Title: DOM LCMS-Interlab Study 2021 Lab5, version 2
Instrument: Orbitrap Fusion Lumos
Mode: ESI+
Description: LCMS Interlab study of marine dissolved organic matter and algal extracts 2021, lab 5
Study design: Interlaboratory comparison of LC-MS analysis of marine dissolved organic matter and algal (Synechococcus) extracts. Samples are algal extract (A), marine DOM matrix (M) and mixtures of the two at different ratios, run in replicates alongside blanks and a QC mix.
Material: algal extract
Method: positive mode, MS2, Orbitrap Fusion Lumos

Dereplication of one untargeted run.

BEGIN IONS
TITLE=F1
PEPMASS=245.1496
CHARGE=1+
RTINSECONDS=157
73.0644 12 C4H9O+ (loss of C7H12N2O3)
84.0441 24 C4H6NO+ (loss of C7H15NO3)
84.0804 54 C5H10N+ (loss of C6H11NO4)
85.0281 10 C4H5O2+ (loss of C7H16N2O2)
102.0547 12 C4H8NO2+ (loss of C7H13NO2)
107.0852 11 C8H11+ (loss of C3H10N2O4)
126.0910 100 C7H12NO+ (loss of C4H9NO3)
130.0496 18 C5H8NO3+ (loss of C6H13NO)
182.1254 16
184.0964 11 C9H14NO3+ (loss of C2H7NO)
185.0999 52
199.1124 11
227.1179 15
245.1501 43 C11H21N2O4+ precursor
END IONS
The ion is C11H21N2O4+. Class: Carboxylic acids and derivatives.

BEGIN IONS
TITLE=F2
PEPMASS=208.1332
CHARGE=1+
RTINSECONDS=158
84.9595 2
93.0572 13 C6H7N+•
94.0650 4 C6H8N+ (loss of C6H10O2)
106.0650 13 C7H8N+ (loss of C5H10O2)
107.0729 2
108.0807 4
120.0806 7 C8H10N+ (loss of C4H8O2)
121.0885 3
162.1277 36 C11H16N+ (loss of CH2O2)
172.1119 6 C12H14N+ (loss of 2 H2O)
190.1226 100 C12H16NO+ (loss of H2O)
208.1331 86 C12H18NO2+ precursor
END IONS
The ion is C12H18NO2+.

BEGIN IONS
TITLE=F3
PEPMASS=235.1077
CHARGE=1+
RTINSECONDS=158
94.0648 3
130.0649 26 C9H8N+ (loss of C3H7NO3)
132.0441 22 C8H6NO+ (loss of C4H9NO2)
157.0758 18 C10H9N2+ (loss of C2H6O3)
158.0598 62 C10H8NO+ (loss of C2H7NO2)
175.0863 100 C10H11N2O+ (loss of C2H4O2)
186.0546 3
217.0968 8 C12H13N2O2+ (loss of H2O)
218.0809 6 C12H12NO3+ (loss of NH3)
235.1074 23 C12H15N2O3+ precursor
END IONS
Ion C12H15N2O3+, likely [M+H]+ of C12H14N2O3; structure open.
Candidates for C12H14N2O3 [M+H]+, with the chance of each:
- COC(=O)C(N)CC1C(=O)Nc2ccccc21 (in silico) (15%)
- COC(=O)CC1c2ccccc2NC(=O)C1N (5%)
- COC(=O)C1CC2c3ccccc3NOC2N1 (5%)
- COC(=O)C1CC2(O)c3ccccc3NC2N1 (5%)
- other (70%)

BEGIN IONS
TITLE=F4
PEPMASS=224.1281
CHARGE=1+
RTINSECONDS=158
58.0650 12 C3H8N+ (loss of C9H10O3)
79.0540 17 C6H7+ (loss of C6H11NO3)
93.0697 55 C7H9+ (loss of C5H9NO3)
95.0853 22 C7H11+ (loss of C5H7NO3)
113.9635 21
121.0646 23 C8H9O+ (loss of C4H9NO2)
136.1120 20 C9H14N+ (loss of C3H4O3)
155.9747 23
165.0546 41 C9H9O3+ (loss of C3H9N)
177.9563 16
178.1225 14 C11H16NO+ (loss of CH2O2)
182.1175 16 C10H16NO2+ (loss of C2H2O)
206.1176 14 C12H16NO2+ (loss of H2O)
224.1280 100 C12H18NO3+ precursor
END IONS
The ion is C12H18NO3+.

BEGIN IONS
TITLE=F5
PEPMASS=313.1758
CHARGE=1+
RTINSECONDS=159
70.0648 2 C4H8N+
81.0694 2 C6H9+
91.0539 4 C7H7+
109.1009 3 C8H13+
209.1286 4 C11H17N2O2+ (loss of C4H8O3)
225.1603 2
242.1167 6 C15H16NO2+ (loss of H9NO3)
249.1592 2 C14H21N2O2+ (loss of CH2O2 + H2O)
251.1496 9
251.1755 7 C14H23N2O2+ (loss of CH2O3)
267.1697 11 C14H23N2O3+ (loss of CH2O2)
269.1854 26 C14H25N2O3+ (loss of CO2)
295.1652 4 C15H23N2O4+ (loss of H2O)
313.1755 100 C15H25N2O5+ precursor
END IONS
The ion is C15H25N2O5+.
